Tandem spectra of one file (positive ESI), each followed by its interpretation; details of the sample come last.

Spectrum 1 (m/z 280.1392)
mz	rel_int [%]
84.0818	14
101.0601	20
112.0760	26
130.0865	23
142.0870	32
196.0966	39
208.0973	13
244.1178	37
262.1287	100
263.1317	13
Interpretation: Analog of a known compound (CC(CO)NC(C=O)C(O)C(O)C(O)CO); mass difference +42.0106, +C2H2O. That gives C11H21NO7 ([M+H]+). The formula is firmer than the structure. Retention time: 0.3 min.
Annotated peaks: 84.0818 = C5H10N+; 112.0760 = C6H10NO+; 130.0865 = C6H12NO2+; 142.0870 = C7H12NO2+; 196.0966 = C10H14NO3+ (CH8O4 lost); 208.0973 = C11H14NO3+ (H8O4 lost); 244.1178 = C11H18NO5+ (2 H2O lost); 262.1287 = C11H20NO6+ (H2O lost)

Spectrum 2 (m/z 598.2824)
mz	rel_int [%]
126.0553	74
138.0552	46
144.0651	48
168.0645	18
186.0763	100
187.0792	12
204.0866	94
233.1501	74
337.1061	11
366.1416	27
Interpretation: C24H44N3O14+; most likely C24H43N3O14 as [M+H]+. No structure assigned. Class: Organooxygen compounds. Retention time: 0.6 min.
Annotated peaks: 126.0553 = C6H8NO2+; 138.0552 = C7H8NO2+; 144.0651 = C6H10NO3+; 168.0645 = C8H10NO3+; 186.0763 = C8H12NO4+; 204.0866 = C8H14NO5+; 233.1501 = C10H21N2O4+; 366.1416 = C14H24NO10+
Ranked candidates for C24H43N3O14 [M+H]+: CCC(C)C(NC(=O)C(N)C(C)OC1OC(CO)C(O)C(OC2OC(CO)C(O)C(O)C2O)C1NC(C)=O)C(=O)O (in silico) (0.08); CC(=O)NC1C(OC(C)C(N)C(=O)NC(CC(C)C)C(=O)O)OC(CO)C(O)C1OC1OC(CO)C(O)C(O)C1O (in silico) (0.04); other (0.88)

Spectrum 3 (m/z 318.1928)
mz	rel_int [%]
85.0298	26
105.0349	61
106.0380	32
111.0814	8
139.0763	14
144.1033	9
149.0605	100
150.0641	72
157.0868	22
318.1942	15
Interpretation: The ion is C15H28NO6+. Retention time: 2.6 min.
Annotated peaks: 85.0298 = C4H5O2+; 105.0349 = C7H5O+; 111.0814 = C7H11O+; 139.0763 = C8H11O2+; 144.1033 = C7H14NO2+; 149.0605 = C9H9O2+; 157.0868 = C8H13O3+; 318.1942 = precursor

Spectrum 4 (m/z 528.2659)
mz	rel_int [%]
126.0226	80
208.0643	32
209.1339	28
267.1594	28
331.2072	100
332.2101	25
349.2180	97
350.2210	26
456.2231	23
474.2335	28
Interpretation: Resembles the [M+H]+ spectrum of a known compound (CC(CCC(=O)NCCS(=O)(=O)O)C1CCC2C3C(O)CC4CC(=O)CCC4(C)C3CC(O)C12C, m/z 514.2833); the precursor differs by +O -H2. That gives C26H41NO8S ([M+H]+). The scaffold is a hypothesis. Retention time: 3.4 min.
Annotated peaks: 126.0226 = C2H8NO3S+; 208.0643 = C7H14NO4S+; 209.1339 = C16H17+; 474.2335 = C26H36NO5S+ (3 H2O lost)

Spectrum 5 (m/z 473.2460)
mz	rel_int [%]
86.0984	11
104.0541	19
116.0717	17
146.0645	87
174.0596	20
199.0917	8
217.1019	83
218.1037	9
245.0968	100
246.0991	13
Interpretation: C21H37N4O6S+; most likely C21H36N4O6S as [M+H]+. No structure assigned. Retention time: 3.5 min.
Annotated peaks: 104.0541 = C4H10NS+; 116.0717 = C5H10NO2+; 146.0645 = C6H12NOS+; 174.0596 = C7H12NO2S+
Ranked candidates for C21H36N4O6S [M+H]+: CCC(C)C(NC(=O)C(C)NC(=O)C(CCSC)NC(C)=O)C(=O)N1CCCC1C(=O)O (in silico) (0.09); CSCCC(NC(C)=O)C(=O)NC(C)C(=O)NC(CC(C)C)C(=O)N1CCCC1C(=O)O (in silico) (0.05); other (0.86)

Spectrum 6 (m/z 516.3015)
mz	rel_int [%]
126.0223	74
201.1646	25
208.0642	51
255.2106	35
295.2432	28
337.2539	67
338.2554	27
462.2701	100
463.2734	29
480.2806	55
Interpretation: C26H46NO7S+; most likely C26H45NO7S as [M+H]+. No structure assigned. Class: Steroids and steroid derivatives. Retention time: 4.5 min.
Annotated peaks: 126.0223 = C2H8NO3S+; 201.1646 = C15H21+; 208.0642 = C7H14NO4S+; 255.2106 = C19H27+; 462.2701 = C26H40NO4S+ (3 H2O lost); 480.2806 = C26H42NO5S+ (2 H2O lost)
Ranked candidates for C26H45NO7S [M+H]+: CC(C(O)CC(=O)NCCS(=O)(=O)O)C1CCC2C3C(O)CC4CC(O)CCC4(C)C3CCC12C (in silico) (0.19); other (0.81)

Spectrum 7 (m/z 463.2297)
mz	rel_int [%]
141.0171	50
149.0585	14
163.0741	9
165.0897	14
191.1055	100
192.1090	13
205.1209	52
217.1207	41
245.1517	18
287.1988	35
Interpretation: The ion is C25H35O8+. Retention time: 5.5 min.
Annotated peaks: 141.0171 = C6H5O4+; 191.1055 = C12H15O2+; 287.1988 = C19H27O2+

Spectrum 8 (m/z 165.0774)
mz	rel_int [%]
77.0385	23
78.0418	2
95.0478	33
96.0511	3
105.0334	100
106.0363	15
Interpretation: Formula only (level 4): ion C7H9N4O+; adduct uncertain. Retention time: 6.7 min.

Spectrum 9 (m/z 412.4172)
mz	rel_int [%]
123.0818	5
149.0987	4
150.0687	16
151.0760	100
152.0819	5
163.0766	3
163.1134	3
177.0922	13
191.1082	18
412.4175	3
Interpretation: Formula C26H53NO2 ([M+H]+), rings plus double bonds: 1. No structure assigned. Retention time: 10.4 min.
Annotated peaks: 123.0818 = C8H11O+; 412.4175 = precursor

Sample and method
Sample origin: Homo sapiens
Instrument: maXis
Preparation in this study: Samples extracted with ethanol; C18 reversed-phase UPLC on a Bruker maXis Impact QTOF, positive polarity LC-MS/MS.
Method: C18 RP-UPLC maXis Impact positive mode
Material: feces
Clinical group: healthy late preterm infant
